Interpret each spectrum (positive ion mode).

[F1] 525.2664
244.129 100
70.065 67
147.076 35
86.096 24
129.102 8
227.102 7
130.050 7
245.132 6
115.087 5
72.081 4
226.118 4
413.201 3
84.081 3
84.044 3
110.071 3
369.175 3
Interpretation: Likely formula C23H36N6O8 ([M+H]+, ion C23H37N6O8+). Likely class: Polypeptides. Elutes at 220 s.
Fragment ions: 244.129: C10H18N3O4+; 227.102: C10H15N2O4+; 147.076: C5H11N2O3+; 130.050: C5H8NO3+; 129.102: C6H13N2O+; 115.087: C5H11N2O+; 86.096: C5H12N+; 72.081: C4H10N+; 70.065: C4H8N+
Ranked candidates for C23H36N6O8 [M+H]+: CC(C)CC(NC(=O)CNC(=O)C1CCC(=O)N1)C(=O)N1CCCC1C(=O)NC(CCC(N)=O)C(=O)O (in silico) 9%; CCC(C)C(NC(=O)CNC(=O)C1CCC(=O)N1)C(=O)N1CCCC1C(=O)NC(CCC(N)=O)C(=O)O (in silico) 4%; not listed 87%

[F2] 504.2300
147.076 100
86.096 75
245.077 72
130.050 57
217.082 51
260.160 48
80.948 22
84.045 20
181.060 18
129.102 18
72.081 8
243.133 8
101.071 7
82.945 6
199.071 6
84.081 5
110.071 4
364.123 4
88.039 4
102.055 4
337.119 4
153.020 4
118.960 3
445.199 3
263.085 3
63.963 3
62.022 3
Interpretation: Likely formula C20H33N5O10 ([M+H]+, ion C20H34N5O10+). Likely class: Polypeptides. Elutes at 44 s.
Fragment ions: 364.123: C14H22NO10+; 260.160: C11H22N3O4+; 245.077: C9H13N2O6+; 243.133: C11H19N2O4+; 217.082: C8H13N2O5+; 199.071: C8H11N2O4+; 181.060: C8H9N2O3+; 147.076: C5H11N2O3+; 130.050: C5H8NO3+; 129.102: C6H13N2O+; 110.071: C5H8N3+; 101.071: C4H9N2O+; 88.039: C3H6NO2+; 86.096: C5H12N+; 84.081: C5H10N+; 84.045: C4H6NO+; 72.081: C4H10N+
Ranked candidates for C20H33N5O10 [M+H]+: CC(C)CC(NC(=O)C(CCC(=O)O)NC(=O)C(N)CC(=O)O)C(=O)NC(CCC(N)=O)C(=O)O (in silico) 11%; CCC(C)C(NC(=O)C(CCC(=O)O)NC(=O)C(N)CC(=O)O)C(=O)NC(CCC(N)=O)C(=O)O (in silico) 3%; not listed 86%

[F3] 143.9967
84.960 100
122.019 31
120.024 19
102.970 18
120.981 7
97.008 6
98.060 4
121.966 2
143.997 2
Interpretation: Not annotated. Elutes at 45 s.

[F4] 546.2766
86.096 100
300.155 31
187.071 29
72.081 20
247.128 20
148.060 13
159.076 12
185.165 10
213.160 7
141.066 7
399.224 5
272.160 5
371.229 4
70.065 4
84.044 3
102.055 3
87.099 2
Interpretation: Likely formula C23H39N5O10 ([M+H]+, ion C23H40N5O10+). Likely class: Carboxylic acids and derivatives. Elutes at 183 s.
Fragment ions: 300.155: C13H22N3O5+; 272.160: C12H22N3O4+; 247.128: C10H19N2O5+; 213.160: C11H21N2O2+; 187.071: C7H11N2O4+; 185.165: C10H21N2O+; 159.076: C6H11N2O3+; 148.060: C5H10NO4+; 141.066: C6H9N2O2+; 86.096: C5H12N+; 72.081: C4H10N+
Ranked candidates for C23H39N5O10 [M+H]+: CCC(C)C(NC(=O)C(CCC(=O)O)NC(=O)CN)C(=O)NC(C(=O)NC(CCC(=O)O)C(=O)O)C(C)C (in silico) 13%; not listed 87%

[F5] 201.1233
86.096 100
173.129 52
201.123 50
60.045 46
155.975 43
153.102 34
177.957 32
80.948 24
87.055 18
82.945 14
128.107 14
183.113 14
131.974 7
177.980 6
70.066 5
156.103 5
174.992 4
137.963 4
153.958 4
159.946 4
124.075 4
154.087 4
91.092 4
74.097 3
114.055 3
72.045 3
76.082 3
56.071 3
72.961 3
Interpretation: Composition C9H17N2O3+; not identified further. Elutes at 57 s.
Fragment ions: 201.123: C9H17N2O3+ (precursor); 183.113: C9H15N2O2+ (loss of H2O); 173.129: C8H17N2O2+ (loss of CO); 156.103: C8H14NO2+ (loss of CH3NO); 153.102: C8H13N2O+ (loss of CH4O2); 128.107: C7H14NO+ (loss of C2H3NO2); 87.055: C3H7N2O+; 86.096: C5H12N+; 70.066: C4H8N+; 60.045: C2H6NO+
Ranked candidates for C9H16N2O3 [M+H]+: Cyclo-(Ile-Ser), CCC(C)C1NC(=O)C(CO)NC1=O 16%; CC(C)CC1N=C(O)C(CO)N=C1O 13%; not listed 71%

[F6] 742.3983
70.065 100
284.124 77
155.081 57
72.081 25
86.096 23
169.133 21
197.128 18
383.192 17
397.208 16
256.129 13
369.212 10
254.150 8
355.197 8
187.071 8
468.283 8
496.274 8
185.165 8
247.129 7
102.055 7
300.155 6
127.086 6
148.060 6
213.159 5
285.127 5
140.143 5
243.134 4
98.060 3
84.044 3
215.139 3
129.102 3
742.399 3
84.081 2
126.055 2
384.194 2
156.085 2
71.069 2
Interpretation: Likely formula C33H55N7O12 ([M+H]+, ion C33H56N7O12+). Elutes at 228 s.
Fragment ions: 742.399: C33H56N7O12+ (precursor); 468.283: C22H38N5O6+; 300.155: C13H22N3O5+; 284.124: C12H18N3O5+; 256.129: C11H18N3O4+; 254.150: C12H20N3O3+; 247.129: C10H19N2O5+; 243.134: C11H19N2O4+; 213.159: C11H21N2O2+; 197.128: C10H17N2O2+; 187.071: C7H11N2O4+; 185.165: C10H21N2O+; 169.133: C9H17N2O+; 155.081: C7H11N2O2+; 148.060: C5H10NO4+; 140.143: C9H18N+; 127.086: C6H11N2O+; 102.055: C4H8NO2+; 86.096: C5H12N+; 72.081: C4H10N+; 70.065: C4H8N+
Ranked candidates for C33H55N7O12 [M+H]+: CCC(C)C(NC(=O)C(CCC(=O)O)NC(=O)CNC(=O)C1CCCN1C(=O)C(N)C(C)C)C(=O)NC(C(=O)NC(CCC(=O)O)C(=O)O)C(C)C 43%; CC(C)CC(NC(=O)C(CCC(=O)O)NC(=O)CNC(=O)C1CCCN1C(=O)C(N)C(C)C)C(=O)NC(C(=O)NC(CCC(=O)O)C(=O)O)C(C)C (in silico) 3%; not listed 54%

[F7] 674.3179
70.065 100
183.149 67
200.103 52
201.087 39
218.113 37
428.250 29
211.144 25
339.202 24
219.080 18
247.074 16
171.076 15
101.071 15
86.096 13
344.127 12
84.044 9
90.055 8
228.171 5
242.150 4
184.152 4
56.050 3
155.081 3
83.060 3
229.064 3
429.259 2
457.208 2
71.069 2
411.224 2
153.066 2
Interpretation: Likely formula C28H47N7O10S ([M+H]+, ion C28H48N7O10S+). Elutes at 231 s.
Fragment ions: 242.150: C11H20N3O3+; 228.171: C11H22N3O2+; 218.113: C8H16N3O4+; 211.144: C11H19N2O2+; 201.087: C8H13N2O4+; 200.103: C8H14N3O3+; 183.149: C10H19N2O+; 171.076: C7H11N2O3+; 101.071: C4H9N2O+; 90.055: C3H8NO2+; 86.096: C5H12N+; 84.044: C4H6NO+; 70.065: C4H8N+

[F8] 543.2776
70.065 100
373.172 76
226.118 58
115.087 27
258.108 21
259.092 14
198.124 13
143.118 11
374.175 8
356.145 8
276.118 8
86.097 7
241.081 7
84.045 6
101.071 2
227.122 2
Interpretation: Likely formula C23H38N6O9 ([M+H]+, ion C23H39N6O9+). Elutes at 183 s.
Fragment ions: 373.172: C15H25N4O7+; 356.145: C15H22N3O7+; 276.118: C10H18N3O6+; 259.092: C10H15N2O6+; 258.108: C10H16N3O5+; 241.081: C10H13N2O5+; 226.118: C10H16N3O3+; 198.124: C9H16N3O2+; 143.118: C7H15N2O+; 115.087: C5H11N2O+; 86.097: C5H12N+; 84.045: C4H6NO+; 70.065: C4H8N+
Ranked candidates for C23H38N6O9 [M+H]+: CCC(C)C(NC(=O)CN)C(=O)N1CCCC1C(=O)NC(CCC(N)=O)C(=O)NC(CCC(=O)O)C(=O)O (in silico) 10%; CC(C)CC(NC(=O)CN)C(=O)N1CCCC1C(=O)NC(CCC(N)=O)C(=O)NC(CCC(=O)O)C(=O)O (in silico) 7%; not listed 83%

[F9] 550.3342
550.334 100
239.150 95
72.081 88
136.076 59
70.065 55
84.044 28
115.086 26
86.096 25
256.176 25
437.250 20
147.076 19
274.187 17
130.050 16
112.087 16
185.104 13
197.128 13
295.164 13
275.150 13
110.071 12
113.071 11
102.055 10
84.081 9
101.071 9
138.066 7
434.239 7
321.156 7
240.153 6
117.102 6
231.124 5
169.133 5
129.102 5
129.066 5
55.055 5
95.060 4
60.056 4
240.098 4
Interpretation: Likely formula C26H43N7O6 ([M+H]+, ion C26H44N7O6+). Likely class: Polypeptides. Elutes at 214 s.
Fragment ions: 550.334: C26H44N7O6+ (precursor); 437.250: C20H33N6O5+; 434.239: C21H32N5O5+; 321.156: C15H21N4O4+; 295.164: C15H23N2O4+; 274.187: C11H24N5O3+; 256.176: C11H22N5O2+; 197.128: C10H17N2O2+; 185.104: C7H13N4O2+; 169.133: C9H17N2O+; 147.076: C5H11N2O3+; 138.066: C6H8N3O+; 136.076: C8H10NO+; 130.050: C5H8NO3+; 129.102: C6H13N2O+; 129.066: C5H9N2O2+; 117.102: C5H13N2O+; 115.086: C5H11N2O+; 113.071: C5H9N2O+; 112.087: C5H10N3+; 110.071: C5H8N3+; 102.055: C4H8NO2+; 101.071: C4H9N2O+; 95.060: C5H7N2+; 86.096: C5H12N+; 84.081: C5H10N+; 84.044: C4H6NO+; 72.081: C4H10N+; 70.065: C4H8N+; 55.055: C4H7+
Ranked candidates for C26H43N7O6 [M+H]+: CC(C)CC(NC(=O)C(Cc1ccc(O)cc1)NC(=O)C(CCCN=C(N)N)NC(=O)C(N)C(C)C)C(=O)O 12%; CCC(C)C(NC(=O)C(Cc1ccc(O)cc1)NC(=O)C(CCCNC(=N)N)NC(=O)C(N)C(C)C)C(=O)O (in silico) 3%; not listed 85%

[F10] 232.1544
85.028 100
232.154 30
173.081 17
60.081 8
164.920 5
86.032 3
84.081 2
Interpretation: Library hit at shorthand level: CAR 4:0 | C11H21NO4 | [M+H]+. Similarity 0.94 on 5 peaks. Elutes at 47 s.
Fragment ions: 232.154: C11H22NO4+ (precursor); 173.081: C8H13O4+ (loss of C3H9N); 85.028: C4H5O2+; 60.081: C3H10N+

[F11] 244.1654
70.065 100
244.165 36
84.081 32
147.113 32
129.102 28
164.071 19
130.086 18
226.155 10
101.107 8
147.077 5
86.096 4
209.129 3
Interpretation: Level 3: related to the [M+H]+ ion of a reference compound, CCCC=CC(=O)NC(CCCCN)C(=O)O, with +N -CH (+0.9952 Da). Formula C11H21N3O3, [M+H]+. Treat the relationship as a lead only. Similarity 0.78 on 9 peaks. Elutes at 201 s.
Fragment ions: 244.165: C11H22N3O3+ (precursor); 226.155: C11H20N3O2+ (loss of H2O); 147.113: C6H15N2O2+ (loss of C5H7NO); 130.086: C6H12NO2+; 129.102: C6H13N2O+; 101.107: C5H13N2+; 86.096: C5H12N+; 84.081: C5H10N+; 70.065: C4H8N+

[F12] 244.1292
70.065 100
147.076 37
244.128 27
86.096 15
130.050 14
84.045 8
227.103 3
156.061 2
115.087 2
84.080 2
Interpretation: Composition C10H18N3O4+; not identified further. Likely class: Carboxylic acids and derivatives. Elutes at 226 s.
Fragment ions: 244.128: C10H18N3O4+ (precursor); 147.076: C5H11N2O3+ (loss of C5H7NO); 130.050: C5H8NO3+; 86.096: C5H12N+; 84.045: C4H6NO+; 70.065: C4H8N+

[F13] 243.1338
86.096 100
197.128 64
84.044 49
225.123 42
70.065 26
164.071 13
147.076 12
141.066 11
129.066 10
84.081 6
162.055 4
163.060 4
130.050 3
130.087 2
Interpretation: Likely formula C11H18N2O4 ([M+H]+, ion C11H19N2O4+). Likely class: Carboxylic acids and derivatives. Elutes at 194 s.
Fragment ions: 225.123: C11H17N2O3+ (loss of H2O); 197.128: C10H17N2O2+ (loss of CH2O2); 164.071: C9H10NO2+ (loss of C2H9NO2); 147.076: C5H11N2O3+ (loss of C6H8O); 141.066: C6H9N2O2+; 129.066: C5H9N2O2+; 86.096: C5H12N+; 84.081: C5H10N+; 84.044: C4H6NO+; 70.065: C4H8N+
Ranked candidates for C11H18N2O4 [M+H]+: 3-(5-butan-2-yl-3,6-dioxopiperazin-2-yl)propanoic acid, CCC(C)C1NC(=O)C(CCC(=O)O)NC1=O 4%; PyroglutamylIsoleucine, CCC(C)C(NC(=O)C1CCC(=O)N1)C(=O)O 4%; Pyroglutamylleucine, CC(C)CC(NC(=O)C1CCC(=O)N1)C(=O)O 4%; not listed 88%

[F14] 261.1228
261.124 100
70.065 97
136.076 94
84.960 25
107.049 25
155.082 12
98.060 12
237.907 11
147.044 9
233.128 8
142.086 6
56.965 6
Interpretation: Level 2: cyclo(tyrosyl-prolyl) | C14H16N2O3 | [M+H]+ | O=C1C(Cc2ccc(O)cc2)N=C(O)C2CCCN12. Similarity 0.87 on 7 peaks. Elutes at 155 s.
Fragment ions: 261.124: C14H17N2O3+ (precursor); 233.128: C13H17N2O2+ (loss of CO); 155.082: C7H11N2O2+; 147.044: C9H7O2+; 136.076: C8H10NO+ tyrosine immonium; 107.049: C7H7O+ hydroxybenzyl; 98.060: C5H8NO+; 70.065: C4H8N+ pyrrolinium (proline/pyrrolidine immonium)

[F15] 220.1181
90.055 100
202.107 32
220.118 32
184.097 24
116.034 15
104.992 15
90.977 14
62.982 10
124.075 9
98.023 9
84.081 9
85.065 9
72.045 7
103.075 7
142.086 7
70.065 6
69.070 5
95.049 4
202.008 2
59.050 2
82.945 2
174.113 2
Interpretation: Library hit: pantothenic acid; C9H17NO5; [M+H]+; N(CCC(=O)O)C(=O)C(O)C(C)(C)CO. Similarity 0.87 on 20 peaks. Elutes at 47 s.
Fragment ions: 220.118: C9H18NO5+ (precursor); 202.107: C9H16NO4+ (loss of H2O); 184.097: C9H14NO3+ (loss of 2 H2O); 174.113: C8H16NO3+ (loss of CH2O2); 142.086: C7H12NO2+ (loss of C2H6O3); 124.075: C7H10NO+ (loss of C2H8O4); 116.034: C4H6NO3+; 103.075: C5H11O2+; 98.023: C4H4NO2+; 95.049: C6H7O+; 90.055: C3H8NO2+; 85.065: C5H9O+; 72.045: C3H6NO+; 69.070: C5H9+; 59.050: C3H7O+

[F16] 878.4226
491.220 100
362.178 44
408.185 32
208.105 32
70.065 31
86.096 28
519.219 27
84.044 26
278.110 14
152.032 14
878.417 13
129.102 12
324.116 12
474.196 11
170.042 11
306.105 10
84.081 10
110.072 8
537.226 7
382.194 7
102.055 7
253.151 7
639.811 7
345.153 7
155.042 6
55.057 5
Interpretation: Likely formula C37H61N9O14 ([M+Na]+, ion C37H61N9NaO14+). Another ion of the same compound would help confirm this. Elutes at 233 s.
Fragment ions: 878.417: C37H61N9NaO14+ (precursor); 129.102: C6H13N2O+; 110.072: C5H8N3+; 102.055: C4H8NO2+; 86.096: C5H12N+; 84.081: C5H10N+; 84.044: C4H6NO+; 70.065: C4H8N+

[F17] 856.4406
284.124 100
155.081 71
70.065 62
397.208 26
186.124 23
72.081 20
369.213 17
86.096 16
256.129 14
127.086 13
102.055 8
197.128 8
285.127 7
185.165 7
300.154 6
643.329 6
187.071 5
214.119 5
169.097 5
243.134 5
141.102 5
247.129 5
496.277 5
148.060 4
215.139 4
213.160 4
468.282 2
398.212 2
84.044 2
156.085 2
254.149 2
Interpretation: Likely formula C37H61N9O14 ([M+H]+, ion C37H62N9O14+). Likely class: Carboxylic acids and derivatives. Elutes at 233 s.
Fragment ions: 643.329: C28H47N6O11+; 300.154: C13H22N3O5+; 284.124: C12H18N3O5+; 256.129: C11H18N3O4+; 247.129: C10H19N2O5+; 243.134: C11H19N2O4+; 215.139: C10H19N2O3+; 214.119: C9H16N3O3+; 197.128: C10H17N2O2+; 187.071: C7H11N2O4+; 186.124: C8H16N3O2+; 185.165: C10H21N2O+; 169.097: C8H13N2O2+; 155.081: C7H11N2O2+; 148.060: C5H10NO4+; 141.102: C7H13N2O+; 127.086: C6H11N2O+; 102.055: C4H8NO2+; 86.096: C5H12N+; 72.081: C4H10N+; 70.065: C4H8N+

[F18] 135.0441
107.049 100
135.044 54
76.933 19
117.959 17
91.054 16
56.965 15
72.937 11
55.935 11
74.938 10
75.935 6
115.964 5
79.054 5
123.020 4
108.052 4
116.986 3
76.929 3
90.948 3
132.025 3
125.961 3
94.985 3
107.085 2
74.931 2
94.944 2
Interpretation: Composition C8H7O2+; not identified further. Elutes at 95 s.
Fragment ions: 135.044: C8H7O2+ (precursor); 107.049: C7H7O+ (loss of CO); 91.054: C7H7+ (loss of CO2); 79.054: C6H7+ (loss of C2O2)

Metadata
Organism or sample type: Escherichia coli
Acquired on: Q Exactive
Preparation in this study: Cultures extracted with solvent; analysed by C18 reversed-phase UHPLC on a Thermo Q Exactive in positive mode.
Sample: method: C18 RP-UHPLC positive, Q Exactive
Data set: cheese cultures - Jan 2018
MassIVE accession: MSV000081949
